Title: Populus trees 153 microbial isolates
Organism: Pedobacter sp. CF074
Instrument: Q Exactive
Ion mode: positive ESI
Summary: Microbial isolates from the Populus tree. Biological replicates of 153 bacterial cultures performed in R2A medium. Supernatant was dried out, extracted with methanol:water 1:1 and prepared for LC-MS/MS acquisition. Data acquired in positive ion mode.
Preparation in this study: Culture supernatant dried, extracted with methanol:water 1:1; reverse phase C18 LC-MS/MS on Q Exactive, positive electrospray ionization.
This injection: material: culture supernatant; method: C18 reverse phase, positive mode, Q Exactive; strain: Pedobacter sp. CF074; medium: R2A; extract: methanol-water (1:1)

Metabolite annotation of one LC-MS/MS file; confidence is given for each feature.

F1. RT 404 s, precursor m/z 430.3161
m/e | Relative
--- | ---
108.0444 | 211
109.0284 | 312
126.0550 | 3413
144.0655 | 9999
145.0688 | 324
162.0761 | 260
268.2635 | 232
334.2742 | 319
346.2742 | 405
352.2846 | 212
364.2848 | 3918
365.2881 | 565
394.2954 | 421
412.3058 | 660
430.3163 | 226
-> Ion formula C23H44NO6+; adduct and structure open.
Peak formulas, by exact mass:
- 430.3163 = C23H44NO6+ (precursor)
- 412.3058 = C23H42NO5+ loss of H2O
- 394.2954 = C23H40NO4+ loss of 2 H2O
- 364.2848 = C22H38NO3+ loss of CH6O3
- 346.2742 = C22H36NO2+ loss of CH8O4
- 144.0655 = C6H10NO3+
- 126.0550 = C6H8NO2+

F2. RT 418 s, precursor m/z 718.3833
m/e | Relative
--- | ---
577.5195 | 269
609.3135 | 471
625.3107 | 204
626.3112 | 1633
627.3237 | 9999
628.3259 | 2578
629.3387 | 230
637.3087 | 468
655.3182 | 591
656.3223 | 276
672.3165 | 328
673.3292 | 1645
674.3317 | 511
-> No annotation.

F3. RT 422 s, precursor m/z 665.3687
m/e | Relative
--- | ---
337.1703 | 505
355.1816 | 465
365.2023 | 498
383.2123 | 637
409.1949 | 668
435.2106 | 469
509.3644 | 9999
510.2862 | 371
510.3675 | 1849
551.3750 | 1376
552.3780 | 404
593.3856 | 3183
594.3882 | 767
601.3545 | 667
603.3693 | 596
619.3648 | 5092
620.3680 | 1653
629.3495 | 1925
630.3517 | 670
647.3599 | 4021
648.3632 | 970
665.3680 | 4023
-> No annotation.

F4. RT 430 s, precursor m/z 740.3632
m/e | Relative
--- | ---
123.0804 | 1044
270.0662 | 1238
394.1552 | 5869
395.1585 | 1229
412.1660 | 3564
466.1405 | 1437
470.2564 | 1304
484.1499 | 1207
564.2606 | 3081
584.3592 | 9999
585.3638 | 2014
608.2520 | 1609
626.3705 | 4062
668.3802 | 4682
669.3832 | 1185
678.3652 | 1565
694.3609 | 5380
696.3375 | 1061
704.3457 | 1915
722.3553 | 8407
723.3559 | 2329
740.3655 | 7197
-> No confident match or formula.

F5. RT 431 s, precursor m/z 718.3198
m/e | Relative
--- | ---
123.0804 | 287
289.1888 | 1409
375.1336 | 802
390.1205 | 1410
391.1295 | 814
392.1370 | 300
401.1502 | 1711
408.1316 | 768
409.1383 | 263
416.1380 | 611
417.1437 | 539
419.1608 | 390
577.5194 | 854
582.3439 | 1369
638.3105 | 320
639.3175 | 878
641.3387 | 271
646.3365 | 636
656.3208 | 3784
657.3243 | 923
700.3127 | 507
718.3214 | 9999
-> No annotation.

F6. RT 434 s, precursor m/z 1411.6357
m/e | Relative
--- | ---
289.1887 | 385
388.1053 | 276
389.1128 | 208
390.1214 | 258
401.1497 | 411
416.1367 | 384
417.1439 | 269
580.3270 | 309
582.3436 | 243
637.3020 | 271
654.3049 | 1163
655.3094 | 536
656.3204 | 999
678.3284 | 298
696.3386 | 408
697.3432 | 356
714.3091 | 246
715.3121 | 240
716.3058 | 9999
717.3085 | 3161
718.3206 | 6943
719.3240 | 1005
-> Unknown.

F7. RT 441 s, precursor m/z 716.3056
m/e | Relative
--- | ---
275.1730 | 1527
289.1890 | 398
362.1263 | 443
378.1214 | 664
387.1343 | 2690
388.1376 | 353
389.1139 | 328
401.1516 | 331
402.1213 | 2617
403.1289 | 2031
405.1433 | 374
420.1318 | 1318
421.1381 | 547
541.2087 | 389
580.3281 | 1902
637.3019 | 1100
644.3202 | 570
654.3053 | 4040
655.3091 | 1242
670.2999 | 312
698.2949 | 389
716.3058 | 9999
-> No annotation.

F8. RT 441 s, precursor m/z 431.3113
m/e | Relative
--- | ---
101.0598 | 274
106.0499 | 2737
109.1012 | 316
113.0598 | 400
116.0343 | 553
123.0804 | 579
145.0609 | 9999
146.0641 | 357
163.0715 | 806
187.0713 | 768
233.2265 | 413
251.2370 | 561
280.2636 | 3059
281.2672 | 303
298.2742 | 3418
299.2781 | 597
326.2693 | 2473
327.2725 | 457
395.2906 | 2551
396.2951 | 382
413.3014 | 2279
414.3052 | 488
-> Likely formula C22H42N2O6 ([M+H]+, ion C22H43N2O6+). Likely class: Carboxylic acids and derivatives.
Peak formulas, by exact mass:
- 413.3014 = C22H41N2O5+ loss of H2O
- 395.2906 = C22H39N2O4+ loss of 2 H2O
- 326.2693 = C19H36NO3+
- 298.2742 = C18H36NO2+
- 280.2636 = C18H34NO+
- 251.2370 = C17H31O+
- 233.2265 = C17H29+
- 187.0713 = C7H11N2O4+
- 163.0715 = C5H11N2O4+
- 145.0609 = C5H9N2O3+
- 123.0804 = C8H11O+
- 116.0343 = C4H6NO3+
- 106.0499 = C3H8NO3+
Chance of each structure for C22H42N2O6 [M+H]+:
- N-3-hydroxy-13-methyl-hexadecanoyl glycyl-serine, CC(C)CCCCCCCCCCCC(O)CC(=O)NCC(=O)NC(CO)C(=O)O 0.30
- CCCCCCCCCCCCCCC(O)CC(=O)NCC(=O)NC(CO)C(=O)O (in silico) 0.03
- CCCC(C)CCCCCCCCCC(O)CC(=O)NCC(=O)NC(CO)C(=O)O 0.03
- not listed 0.64

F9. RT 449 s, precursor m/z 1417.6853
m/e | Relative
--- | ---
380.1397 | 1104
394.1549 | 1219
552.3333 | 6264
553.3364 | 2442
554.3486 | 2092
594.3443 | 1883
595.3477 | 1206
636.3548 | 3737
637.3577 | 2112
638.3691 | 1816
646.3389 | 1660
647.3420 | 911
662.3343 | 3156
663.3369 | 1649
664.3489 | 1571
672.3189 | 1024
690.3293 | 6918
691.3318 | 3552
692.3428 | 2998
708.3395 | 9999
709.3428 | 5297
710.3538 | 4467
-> No annotation.

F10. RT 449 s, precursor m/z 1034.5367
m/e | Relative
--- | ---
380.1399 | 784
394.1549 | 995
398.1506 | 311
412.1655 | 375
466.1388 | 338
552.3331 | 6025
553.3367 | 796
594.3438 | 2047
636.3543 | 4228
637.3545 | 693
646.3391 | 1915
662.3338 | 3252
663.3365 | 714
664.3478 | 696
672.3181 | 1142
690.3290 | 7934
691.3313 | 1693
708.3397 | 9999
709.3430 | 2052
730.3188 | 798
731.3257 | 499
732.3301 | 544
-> No annotation.

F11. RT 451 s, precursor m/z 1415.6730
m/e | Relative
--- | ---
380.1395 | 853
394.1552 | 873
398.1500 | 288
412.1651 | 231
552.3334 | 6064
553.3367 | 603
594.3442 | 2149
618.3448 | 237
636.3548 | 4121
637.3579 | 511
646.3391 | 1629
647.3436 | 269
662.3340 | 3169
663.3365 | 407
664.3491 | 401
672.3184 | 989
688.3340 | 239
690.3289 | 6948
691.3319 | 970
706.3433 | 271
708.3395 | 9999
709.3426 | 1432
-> Not annotated.

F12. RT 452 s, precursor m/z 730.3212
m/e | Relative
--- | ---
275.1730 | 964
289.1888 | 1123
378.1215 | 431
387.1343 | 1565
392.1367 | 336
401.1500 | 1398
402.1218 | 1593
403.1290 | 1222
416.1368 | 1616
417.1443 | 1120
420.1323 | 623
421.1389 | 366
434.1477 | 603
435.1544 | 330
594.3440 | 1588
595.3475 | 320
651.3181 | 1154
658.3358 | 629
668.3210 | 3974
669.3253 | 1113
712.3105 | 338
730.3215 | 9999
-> No confident match or formula.

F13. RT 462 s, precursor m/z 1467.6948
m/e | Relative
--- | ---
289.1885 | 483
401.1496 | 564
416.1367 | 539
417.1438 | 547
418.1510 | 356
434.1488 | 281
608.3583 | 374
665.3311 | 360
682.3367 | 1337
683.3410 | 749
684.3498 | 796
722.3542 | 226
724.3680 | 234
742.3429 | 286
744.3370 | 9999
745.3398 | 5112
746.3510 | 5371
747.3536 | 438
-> No annotation.

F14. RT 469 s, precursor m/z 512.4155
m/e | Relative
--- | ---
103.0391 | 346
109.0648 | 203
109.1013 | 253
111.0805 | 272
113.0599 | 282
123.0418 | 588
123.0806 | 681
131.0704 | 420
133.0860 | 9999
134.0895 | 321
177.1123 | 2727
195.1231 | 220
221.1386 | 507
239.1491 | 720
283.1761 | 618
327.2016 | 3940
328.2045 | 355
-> Likely formula C26H54O8 ([M+NH4]+, ion C26H58NO8+). Likely class: Organooxygen compounds.
Peak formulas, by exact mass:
- 327.2016 = C14H31O8+
- 283.1761 = C12H27O7+
- 239.1491 = C10H23O6+
- 221.1386 = C10H21O5+
- 177.1123 = C8H17O4+
- 133.0860 = C6H13O3+
- 131.0704 = C6H11O3+
- 123.0806 = C8H11O+
Chance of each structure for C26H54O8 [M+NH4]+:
- Dodecylheptaglycol, CCCCCCCCCCCCOCCOCCOCCOCCOCCOCCOCCO 0.38
- CCCCCCCCCCC(C)OCCOCCOCCOCCOCCOCCOCCO (in silico) 0.04
- CCCCCCCC(CCCC)OCCOCCOCCOCCOCCOCCOCCO 0.04
- not listed 0.54

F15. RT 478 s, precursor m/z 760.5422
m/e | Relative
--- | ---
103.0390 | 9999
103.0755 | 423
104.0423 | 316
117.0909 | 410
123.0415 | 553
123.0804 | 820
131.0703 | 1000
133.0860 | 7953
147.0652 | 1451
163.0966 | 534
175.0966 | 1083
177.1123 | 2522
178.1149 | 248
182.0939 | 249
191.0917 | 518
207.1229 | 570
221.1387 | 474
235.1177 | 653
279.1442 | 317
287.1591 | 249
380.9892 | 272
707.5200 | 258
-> Likely formula C37H74O14 ([M+NH4]+, ion C37H78NO14+). Likely class: Carboxylic acids and derivatives.
Peak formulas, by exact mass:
- 235.1177 = C10H19O6+
- 221.1387 = C10H21O5+
- 207.1229 = C9H19O5+
- 191.0917 = C8H15O5+
- 177.1123 = C8H17O4+
- 175.0966 = C8H15O4+
- 163.0966 = C7H15O4+
- 147.0652 = C6H11O4+
- 133.0860 = C6H13O3+
- 131.0703 = C6H11O3+
- 123.0804 = C8H11O+
- 117.0909 = C6H13O2+
- 103.0755 = C5H11O2+
- 103.0390 = C4H7O3+
Chance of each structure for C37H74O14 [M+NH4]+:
- CCCCCCCCCCCCCOCCOCCOCCOCCOCCOCCOCCOCCOCCOCCOCCOCC(=O)O 0.18
- CCCCCCCCCCCCCOC(=O)COCCOCCOCCOCCOCCOCCOCCOCCOCCOCCOCCO (in silico) 0.03
- not listed 0.79

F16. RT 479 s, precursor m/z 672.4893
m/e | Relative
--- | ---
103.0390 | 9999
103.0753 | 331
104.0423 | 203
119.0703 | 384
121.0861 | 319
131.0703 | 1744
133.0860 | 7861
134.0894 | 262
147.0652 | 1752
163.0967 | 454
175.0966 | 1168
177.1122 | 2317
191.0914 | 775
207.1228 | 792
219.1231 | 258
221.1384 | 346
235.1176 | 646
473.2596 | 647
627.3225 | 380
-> Likely formula C33H66O12 ([M+NH4]+, ion C33H70NO12+). Likely class: Carboxylic acids and derivatives.
Peak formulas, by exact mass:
- 473.2596 = C20H41O12+
- 235.1176 = C10H19O6+
- 207.1228 = C9H19O5+
- 191.0914 = C8H15O5+
- 177.1122 = C8H17O4+
- 175.0966 = C8H15O4+
- 163.0967 = C7H15O4+
- 147.0652 = C6H11O4+
- 133.0860 = C6H13O3+
- 131.0703 = C6H11O3+
- 103.0390 = C4H7O3+
Chance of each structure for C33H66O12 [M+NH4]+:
- CCCCCCCCCCCCCOCCOCCOCCOCCOCCOCCOCCOCCOCCOCC(=O)O 0.34
- CCCCCCCCCCCCCOC(=O)COCCOCCOCCOCCOCCOCCOCCOCCOCCO (in silico) 0.04
- not listed 0.62

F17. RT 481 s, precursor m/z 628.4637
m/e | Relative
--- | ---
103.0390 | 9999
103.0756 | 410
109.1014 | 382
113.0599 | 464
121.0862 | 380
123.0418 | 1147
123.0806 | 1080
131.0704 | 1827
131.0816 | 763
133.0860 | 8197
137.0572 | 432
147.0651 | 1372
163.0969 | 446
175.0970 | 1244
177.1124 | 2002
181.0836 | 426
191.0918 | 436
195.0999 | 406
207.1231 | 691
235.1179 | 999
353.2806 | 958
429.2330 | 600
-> Likely formula C31H62O11 ([M+NH4]+, ion C31H66NO11+). Likely class: Carboxylic acids and derivatives.
Peak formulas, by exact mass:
- 429.2330 = C18H37O11+
- 235.1179 = C10H19O6+
- 207.1231 = C9H19O5+
- 191.0918 = C8H15O5+
- 177.1124 = C8H17O4+
- 175.0970 = C8H15O4+
- 163.0969 = C7H15O4+
- 147.0651 = C6H11O4+
- 133.0860 = C6H13O3+
- 131.0704 = C6H11O3+
- 123.0806 = C8H11O+
- 113.0599 = C6H9O2+
- 103.0756 = C5H11O2+
- 103.0390 = C4H7O3+
Chance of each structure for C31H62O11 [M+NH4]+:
- CCCCCCCCCCCCCOCCOCCOCCOCCOCCOCCOCCOCCOCC(=O)O 0.18
- not listed 0.82

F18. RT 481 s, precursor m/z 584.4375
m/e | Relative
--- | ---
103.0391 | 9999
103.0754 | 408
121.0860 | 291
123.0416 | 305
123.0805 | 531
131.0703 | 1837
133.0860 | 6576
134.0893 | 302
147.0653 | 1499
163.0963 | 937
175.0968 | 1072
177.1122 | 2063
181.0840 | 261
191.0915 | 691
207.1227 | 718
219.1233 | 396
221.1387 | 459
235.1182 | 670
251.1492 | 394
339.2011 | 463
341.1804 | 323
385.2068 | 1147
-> Likely formula C29H58O10 ([M+NH4]+, ion C29H62NO10+). Likely class: Carboxylic acids and derivatives.
Peak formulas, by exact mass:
- 385.2068 = C16H33O10+
- 339.2011 = C15H31O8+
- 235.1182 = C10H19O6+
- 221.1387 = C10H21O5+
- 207.1227 = C9H19O5+
- 191.0915 = C8H15O5+
- 177.1122 = C8H17O4+
- 175.0968 = C8H15O4+
- 163.0963 = C7H15O4+
- 147.0653 = C6H11O4+
- 133.0860 = C6H13O3+
- 131.0703 = C6H11O3+
- 123.0805 = C8H11O+
- 103.0754 = C5H11O2+
- 103.0391 = C4H7O3+
Chance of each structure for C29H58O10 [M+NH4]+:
- CCCCCCCCCCCCCOCCOCCOCCOCCOCCOCCOCCOCC(=O)O 0.21
- not listed 0.79

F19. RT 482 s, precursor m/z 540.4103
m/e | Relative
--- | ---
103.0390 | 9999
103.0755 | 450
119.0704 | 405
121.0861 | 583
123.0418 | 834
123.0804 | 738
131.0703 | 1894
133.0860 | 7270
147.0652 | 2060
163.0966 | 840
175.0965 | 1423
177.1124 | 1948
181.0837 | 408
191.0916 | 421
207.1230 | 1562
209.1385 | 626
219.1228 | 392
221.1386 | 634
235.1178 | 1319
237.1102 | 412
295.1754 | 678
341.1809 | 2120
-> Likely formula C27H54O9 ([M+NH4]+, ion C27H58NO9+). Likely class: Carboxylic acids and derivatives.
Peak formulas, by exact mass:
- 341.1809 = C14H29O9+
- 295.1754 = C13H27O7+
- 235.1178 = C10H19O6+
- 221.1386 = C10H21O5+
- 209.1385 = C9H21O5+
- 207.1230 = C9H19O5+
- 191.0916 = C8H15O5+
- 177.1124 = C8H17O4+
- 175.0965 = C8H15O4+
- 163.0966 = C7H15O4+
- 147.0652 = C6H11O4+
- 133.0860 = C6H13O3+
- 131.0703 = C6H11O3+
- 123.0804 = C8H11O+
- 121.0861 = C5H13O3+
- 119.0704 = C5H11O3+
- 103.0755 = C5H11O2+
- 103.0390 = C4H7O3+

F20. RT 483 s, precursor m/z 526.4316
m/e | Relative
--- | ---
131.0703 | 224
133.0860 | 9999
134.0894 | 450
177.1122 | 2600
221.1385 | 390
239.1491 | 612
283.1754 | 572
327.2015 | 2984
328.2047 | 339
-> Likely formula C27H56O8 ([M+NH4]+, ion C27H60NO8+).
Peak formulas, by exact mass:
- 327.2015 = C14H31O8+
- 283.1754 = C12H27O7+
- 239.1491 = C10H23O6+
Chance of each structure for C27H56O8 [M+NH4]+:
- CCCCCCCCCCCCCOCCOCCOCCOCCOCCOCCOCCO 0.17
- CCCCCCCCCCCC(C)OCCOCCOCCOCCOCCOCCOCCO (in silico) 0.09
- not listed 0.74
